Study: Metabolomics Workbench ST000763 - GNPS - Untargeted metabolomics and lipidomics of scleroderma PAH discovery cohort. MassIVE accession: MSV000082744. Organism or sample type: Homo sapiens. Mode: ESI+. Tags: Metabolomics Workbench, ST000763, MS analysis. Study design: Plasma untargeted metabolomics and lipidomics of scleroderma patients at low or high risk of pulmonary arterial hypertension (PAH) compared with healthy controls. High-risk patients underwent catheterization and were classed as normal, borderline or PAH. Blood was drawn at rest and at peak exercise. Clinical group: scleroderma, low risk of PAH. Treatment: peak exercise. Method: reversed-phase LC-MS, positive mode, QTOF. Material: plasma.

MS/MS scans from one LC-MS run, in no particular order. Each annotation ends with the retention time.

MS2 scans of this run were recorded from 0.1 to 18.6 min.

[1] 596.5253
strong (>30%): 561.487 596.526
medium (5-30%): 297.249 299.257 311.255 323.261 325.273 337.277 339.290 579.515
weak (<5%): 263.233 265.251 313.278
[M+NH4]+ of DG 33:2, C36H66O5 (rule-based lipid annotation). Only the total of carbons and double bonds is known. Retention 7.3 min.
Fragment ions: 596.526 C36H70NO5+ (precursor) | 561.487 C36H65O4+ (loss of H2O + NH3) | 339.290 C21H39O3+ | 325.273 C20H37O3+ | 299.257 C18H35O3+

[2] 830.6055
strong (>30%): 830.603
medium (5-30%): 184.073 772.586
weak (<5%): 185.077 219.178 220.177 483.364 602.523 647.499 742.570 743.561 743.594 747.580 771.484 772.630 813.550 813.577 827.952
Precursor ion composition C49H85NO7P+; no structure assigned. Retention 6.6 min.
Fragment ions: 830.603 C49H85NO7P+ (precursor) | 813.577 C49H82O7P+ (loss of NH3) | 647.499 C36H72O7P+ | 184.073 C5H15NO4P+

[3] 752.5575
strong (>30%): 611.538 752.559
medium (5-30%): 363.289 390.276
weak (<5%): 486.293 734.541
Ion C43H79NO7P+, likely [M+H]+ of C43H78NO7P; structure open. Likely class: Glycerophospholipids. Retention 6.9 min.
Fragment ions: 752.559 C43H79NO7P+ (precursor) | 611.538 C41H71O3+ | 390.276 C20H41NO4P+ | 363.289 C23H39O3+

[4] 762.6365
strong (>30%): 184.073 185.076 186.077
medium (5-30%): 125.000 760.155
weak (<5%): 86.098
Level 3: PC O-35:0 | C43H88NO7P | [M+H]+. Retention 6.6 min.
Fragment ions: 184.073 C5H15NO4P+ | 125.000 C2H6O4P+

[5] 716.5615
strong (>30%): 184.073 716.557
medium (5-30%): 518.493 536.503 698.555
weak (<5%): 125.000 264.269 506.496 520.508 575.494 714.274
Lipid: PC O-32:2 (C40H78NO7P, [M+H]+). Retention 5.9 min.
Fragment ions: 716.557 C40H79NO7P+ (precursor) | 536.503 C34H66NO3+ | 518.493 C34H64NO2+ | 264.269 C18H34N+ | 184.073 C5H15NO4P+

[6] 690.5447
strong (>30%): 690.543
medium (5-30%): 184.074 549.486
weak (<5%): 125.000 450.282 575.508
Level 3: PC O-30:1 | C38H76NO7P | [M+H]+. Retention 6.2 min.
Fragment ions: 690.543 C38H77NO7P+ (precursor) | 549.486 C35H65O4+ | 184.074 C5H15NO4P+

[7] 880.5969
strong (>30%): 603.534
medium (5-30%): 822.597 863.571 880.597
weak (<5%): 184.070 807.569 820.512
Ion C45H87NO13P+, likely [M+NH4]+ of C45H83O13P; structure open. Likely class: Glycerophospholipids. Retention 6.0 min.
Fragment ions: 880.597 C45H87NO13P+ (precursor) | 603.534 C39H71O4+

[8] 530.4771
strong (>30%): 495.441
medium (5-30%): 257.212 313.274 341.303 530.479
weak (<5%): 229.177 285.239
Level 3: DG 12:0_16:0 | C31H60O5 | [M+NH4]+. The spectrum gives chain length, not branching or attachment site. Retention 6.8 min.
Fragment ions: 530.479 C31H64NO5+ (precursor) | 495.441 C31H59O4+ (loss of H2O + NH3) | 313.274 C19H37O3+ | 257.212 C15H29O3+

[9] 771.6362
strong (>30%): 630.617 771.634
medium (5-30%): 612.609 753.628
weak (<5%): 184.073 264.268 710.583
Ion C44H88N2O6P+, likely [M+H]+ of C44H87N2O6P; structure open. Likely class: Organic phosphoric acids and derivatives. Retention 7.7 min.
Fragment ions: 771.634 C44H88N2O6P+ (precursor) | 753.628 C44H86N2O5P+ (loss of H2O) | 630.617 C42H80NO2+ | 612.609 C42H78NO+ | 264.268 C18H34N+

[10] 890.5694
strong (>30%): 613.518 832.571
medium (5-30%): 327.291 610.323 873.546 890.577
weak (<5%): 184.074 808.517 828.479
Ion formula C46H85NO13P+; adduct and structure open. Likely class: Glycerophospholipids. Retention 5.7 min.
Fragment ions: 890.577 C46H85NO13P+ (precursor) | 873.546 C46H82O13P+ (loss of NH3) | 832.571 C44H83NO11P+ (loss of C2H2O2) | 613.518 C40H69O4+ | 327.291 C20H39O3+

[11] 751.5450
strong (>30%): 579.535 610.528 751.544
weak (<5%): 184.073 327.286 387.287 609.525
Ion formula C40H80O10P+; adduct and structure open. Retention 6.4 min.
Fragment ions: 751.544 C40H80O10P+ (precursor) | 579.535 C37H71O4+

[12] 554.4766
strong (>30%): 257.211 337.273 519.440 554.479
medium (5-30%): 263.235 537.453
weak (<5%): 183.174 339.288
DG 12:0_18:2, C33H60O5, [M+NH4]+; diacylglycerol by its class-specific fragments. Retention 6.4 min.
Fragment ions: 554.479 C33H64NO5+ (precursor) | 537.453 C33H61O5+ (loss of NH3) | 519.440 C33H59O4+ (loss of H2O + NH3) | 337.273 C21H37O3+ | 257.211 C15H29O3+

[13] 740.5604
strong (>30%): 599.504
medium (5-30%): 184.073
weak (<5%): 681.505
Ion formula C42H79NO7P+; adduct and structure open. Retention 6.0 min.
Fragment ions: 599.504 C39H67O4+ | 184.073 C5H15NO4P+

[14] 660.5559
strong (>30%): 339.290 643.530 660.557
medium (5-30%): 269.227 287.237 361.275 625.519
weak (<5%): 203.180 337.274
Ion formula C39H75NNaO5+; adduct and structure open. This ion alone may not settle the call. Retention 7.6 min.
Fragment ions: 660.557 C39H75NNaO5+ (precursor) | 643.530 C39H72NaO5+ (loss of NH3) | 361.275 C23H37O3+ | 339.290 C21H39O3+ | 287.237 C20H31O+ | 269.227 C20H29+ | 203.180 C15H23+

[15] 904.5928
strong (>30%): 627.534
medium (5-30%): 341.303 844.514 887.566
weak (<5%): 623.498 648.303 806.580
Level 3: PI 38:4 | C47H83O13P | [M+NH4]+. Retention 6.0 min.
Fragment ions: 887.566 C47H84O13P+ (loss of NH3) | 627.534 C41H71O4+

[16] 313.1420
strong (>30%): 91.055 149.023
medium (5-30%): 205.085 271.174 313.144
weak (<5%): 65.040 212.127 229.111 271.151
Benzyl butyl phthalate, CCCCOC(=O)c1ccccc1C(=O)OCc1ccccc1 or a close isomer (C19H20O4, [M+H]+). Retention 7.6 min.
Fragment ions: 313.144 C19H21O4+ (precursor) | 205.085 C12H13O3+ | 149.023 C8H5O3+ | 91.055 C7H7+
Possible structures for C19H20O4 [M+H]+ (probability): Benzyl butyl phthalate, CCCCOC(=O)c1ccccc1C(=O)OCc1ccccc1 (0.42) | none of these (0.58)

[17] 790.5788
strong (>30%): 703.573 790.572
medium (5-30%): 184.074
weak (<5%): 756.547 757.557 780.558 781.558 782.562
Level 3: PC O-38:7 | C46H80NO7P | [M+H]+. Retention 5.8 min.
Fragment ions: 790.572 C46H81NO7P+ (precursor) | 184.074 C5H15NO4P+

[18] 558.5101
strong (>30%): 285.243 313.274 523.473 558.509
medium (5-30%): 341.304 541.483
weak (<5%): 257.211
Head-group and chain ions give diacylglycerol: DG 14:0_16:0, C33H64O5, [M+NH4]+. Retention 7.3 min.
Fragment ions: 558.509 C33H68NO5+ (precursor) | 541.483 C33H65O5+ (loss of NH3) | 523.473 C33H63O4+ (loss of H2O + NH3) | 341.304 C21H41O3+ | 313.274 C19H37O3+ | 285.243 C17H33O3+ | 257.211 C15H29O3+

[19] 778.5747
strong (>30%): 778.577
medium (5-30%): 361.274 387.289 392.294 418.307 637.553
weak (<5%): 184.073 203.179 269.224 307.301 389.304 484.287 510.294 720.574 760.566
Ion formula C45H81NO7P+; adduct and structure open. Retention 7.3 min.
Fragment ions: 778.577 C45H81NO7P+ (precursor) | 760.566 C45H79NO6P+ (loss of H2O) | 418.307 C22H45NO4P+ | 389.304 C25H41O3+ | 387.289 C25H39O3+ | 361.274 C23H37O3+ | 203.179 C15H23+ | 184.073 C5H15NO4P+
